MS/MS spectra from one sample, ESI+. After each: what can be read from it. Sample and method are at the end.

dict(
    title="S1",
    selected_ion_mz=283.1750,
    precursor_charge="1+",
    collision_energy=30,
    peaks=[(59.0491, 649, "C3H7O+"), (60.0808, 210), (61.0841, 44), (89.0597, 124, "C4H9O2+"), (103.0751, 999, "C5H11O2+"), (104.9925, 62), (128.0705, 69), (133.0857, 53, "C6H13O3+"), (147.1012, 330, "C7H15O3+"), (265.2271, 61), (267.1812, 104)]
)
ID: Ion C12H27O7+, likely [M+H]+ of C12H26O7; structure open. Class: Organooxygen compounds. Retention time: 46 s.
Structure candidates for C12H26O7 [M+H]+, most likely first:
34% COCCOCCOCCOCCOCCOCO
8% COCCOCCOCCOCCOCC(O)CO
58% something else

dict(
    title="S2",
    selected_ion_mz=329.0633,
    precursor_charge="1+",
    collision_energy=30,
    peaks=[(59.0490, 555, "C3H7O+"), (103.0753, 999, "C5H11O2+"), (104.9927, 305), (132.1381, 552), (190.1444, 337), (206.1033, 346), (242.9540, 309, "C6H4KO8+")]
)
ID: Ion C12H18KO8+, likely [M+K]+ of C12H18O8; structure open. This ion alone may not settle the call. Retention time: 46 s.

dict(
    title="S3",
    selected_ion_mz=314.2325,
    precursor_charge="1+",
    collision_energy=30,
    peaks=[(58.0650, 639, "C3H8N+"), (60.0808, 49, "C3H10N+"), (67.0541, 30, "C5H7+"), (84.0807, 67, "C5H10N+"), (88.1125, 47, "C5H14N+"), (101.0239, 38, "C4H5O3+"), (102.0914, 99, "C5H12NO+"), (120.0427, 34), (123.1162, 184, "C9H15+"), (140.1434, 154, "C9H18N+"), (141.0910, 41, "C8H13O2+"), (159.0658, 57, "C7H11O4+"), (207.0936, 42), (214.1448, 66), (216.1229, 400, "C10H18NO4+"), (241.0289, 31), (314.2319, 999, "precursor")]
)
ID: Ion formula C17H32NO4+; adduct and structure open. Retention time: 47 s.

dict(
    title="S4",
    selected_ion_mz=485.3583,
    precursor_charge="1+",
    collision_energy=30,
    peaks=[(53.9288, 53), (102.0910, 440, "C5H12NO+"), (123.1166, 32, "C9H15+"), (128.1067, 26, "C7H14NO+"), (184.1693, 308, "C11H22NO+"), (202.1072, 18, "C9H16NO4+"), (302.1958, 127, "C15H28NO5+"), (385.2687, 74, "C20H37N2O5+"), (485.3578, 999, "precursor")]
)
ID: Ion formula C26H49N2O6+; adduct and structure open. Class: Piperidines. Retention time: 47 s.

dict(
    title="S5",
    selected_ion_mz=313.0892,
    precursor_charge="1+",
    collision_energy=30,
    peaks=[(155.0311, 256, "C5H8NaO4+"), (159.0645, 215, "C7H11O4+"), (181.0461, 221, "C7H10NaO4+"), (277.1447, 39), (313.0889, 999, "precursor")]
)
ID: Ion C12H18NaO8+, likely [M+Na]+ of C12H18O8; structure open. Retention time: 47 s.
Structure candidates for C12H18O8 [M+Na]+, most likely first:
17% COC(=O)CCC(=O)OCCOC(=O)CCC(=O)OC
11% 2-(2-acetyloxypropanoyloxy)ethyl 2-acetyloxypropanoate, CC(=O)OC(C)C(=O)OCCOC(=O)C(C)OC(C)=O
10% 2,3-diacetyloxypropyl 2-acetyloxypropanoate, CC(=O)OCC(COC(=O)C(C)OC(C)=O)OC(C)=O
9% 2-(3-acetyloxypropanoyloxy)ethyl 3-acetyloxypropanoate, CC(=O)OCCC(=O)OCCOC(=O)CCOC(C)=O
53% something else

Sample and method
Sample origin: Caenorhabditis elegans
Mass spectrometer: Thermo Orbitrap ID-X Tribrid
Medium: NGM plates with OP50, 51 mM NaCl
Material: whole worms (day 1 adults)
Method: positive mode lipidomics, C18
Genotype: wild type
Time: day 1 adult
This injection: sample source: C.Elegans tissue
Project: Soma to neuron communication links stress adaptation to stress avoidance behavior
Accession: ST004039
